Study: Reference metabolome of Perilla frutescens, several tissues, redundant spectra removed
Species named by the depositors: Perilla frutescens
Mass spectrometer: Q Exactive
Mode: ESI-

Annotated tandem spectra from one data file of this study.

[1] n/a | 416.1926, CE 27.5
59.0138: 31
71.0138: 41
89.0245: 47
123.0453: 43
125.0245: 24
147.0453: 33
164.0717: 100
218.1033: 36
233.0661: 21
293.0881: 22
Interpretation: Best ion formula, uncertain: C19H30NO9-. (p = 0.83).
Annotated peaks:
293.0881: C11H17O9- (loss of C8H13N)
218.1033: C9H16NO5- (loss of C10H14O4)
164.0717: C9H10NO2-
147.0453: C9H7O2-
125.0245: C6H5O3-
123.0453: C7H7O2-
89.0245: C3H5O3-
71.0138: C3H3O2-
59.0138: C2H3O2-

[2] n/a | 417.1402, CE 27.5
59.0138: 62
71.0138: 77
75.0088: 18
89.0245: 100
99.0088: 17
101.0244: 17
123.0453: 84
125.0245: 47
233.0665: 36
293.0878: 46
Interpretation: Ion formula C18H25O11-; adduct and structure open. (p = 1.00).
Annotated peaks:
293.0878: C11H17O9- (loss of C7H8O2)
233.0665: C9H13O7- (loss of C9H12O4)
125.0245: C6H5O3-
123.0453: C7H7O2-
101.0244: C4H5O3-
99.0088: C4H3O3-
89.0245: C3H5O3-
75.0088: C2H3O3-
71.0138: C3H3O2-
59.0138: C2H3O2-

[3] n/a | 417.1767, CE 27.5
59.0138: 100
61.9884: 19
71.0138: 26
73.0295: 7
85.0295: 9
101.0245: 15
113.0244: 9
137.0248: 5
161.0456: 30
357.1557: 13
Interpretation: Ion formula C19H29O10-; adduct and structure open. (p = 1.00).
Annotated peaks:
357.1557: C17H25O8- (loss of C2H4O2)
161.0456: C6H9O5-
137.0248: C7H5O3-
113.0244: C5H5O3-
101.0245: C4H5O3-
85.0295: C4H5O2-
73.0295: C3H5O2-
71.0138: C3H3O2-
59.0138: C2H3O2-

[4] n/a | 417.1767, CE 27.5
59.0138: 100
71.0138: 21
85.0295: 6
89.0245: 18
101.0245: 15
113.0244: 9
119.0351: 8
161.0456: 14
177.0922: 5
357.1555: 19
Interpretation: Ion formula C19H29O10-; adduct and structure open. (p = 1.00).
Annotated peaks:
357.1555: C17H25O8- (loss of C2H4O2)
177.0922: C11H13O2-
161.0456: C6H9O5-
119.0351: C4H7O4-
113.0244: C5H5O3-
101.0245: C4H5O3-
89.0245: C3H5O3-
85.0295: C4H5O2-
71.0138: C3H3O2-
59.0138: C2H3O2-

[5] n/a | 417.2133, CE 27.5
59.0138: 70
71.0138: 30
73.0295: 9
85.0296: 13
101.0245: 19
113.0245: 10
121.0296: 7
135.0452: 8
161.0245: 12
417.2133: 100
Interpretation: C20H33O9-; most likely C20H34O9 as [M-H]-. No structure assigned. (p = 0.92).
Annotated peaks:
417.2133: C20H33O9- precursor
161.0245: C9H5O3-
135.0452: C8H7O2-
121.0296: C7H5O2-
113.0245: C5H5O3-
101.0245: C4H5O3-
85.0296: C4H5O2-
73.0295: C3H5O2-
71.0138: C3H3O2-
59.0138: C2H3O2-

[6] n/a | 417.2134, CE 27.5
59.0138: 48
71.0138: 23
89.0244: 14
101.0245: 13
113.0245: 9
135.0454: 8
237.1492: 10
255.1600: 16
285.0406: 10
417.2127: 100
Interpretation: Ion formula C20H33O9-; adduct and structure open. (p = 0.99).
Annotated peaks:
417.2127: C20H33O9- precursor
255.1600: C14H23O4- (loss of C6H10O5)
237.1492: C14H21O3- (loss of C6H12O6)
135.0454: C8H7O2-
113.0245: C5H5O3-
101.0245: C4H5O3-
89.0244: C3H5O3-
71.0138: C3H3O2-
59.0138: C2H3O2-

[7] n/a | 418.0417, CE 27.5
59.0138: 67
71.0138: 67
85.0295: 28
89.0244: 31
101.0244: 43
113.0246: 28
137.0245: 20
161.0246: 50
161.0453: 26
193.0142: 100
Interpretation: Level 4: C18H12NO11-.
Annotated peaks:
193.0142: C9H5O5-
161.0246: C9H5O3-
137.0245: C7H5O3-
113.0246: C5H5O3-
101.0244: C4H5O3-
85.0295: C4H5O2-
71.0138: C3H3O2-
59.0138: C2H3O2-

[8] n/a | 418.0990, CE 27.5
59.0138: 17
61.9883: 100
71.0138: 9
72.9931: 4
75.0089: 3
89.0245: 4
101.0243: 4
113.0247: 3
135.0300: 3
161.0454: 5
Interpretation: Precursor ion composition C16H20NO12-; no structure assigned.
Annotated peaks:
161.0454: C6H9O5-
71.0138: C3H3O2-
59.0138: C2H3O2-
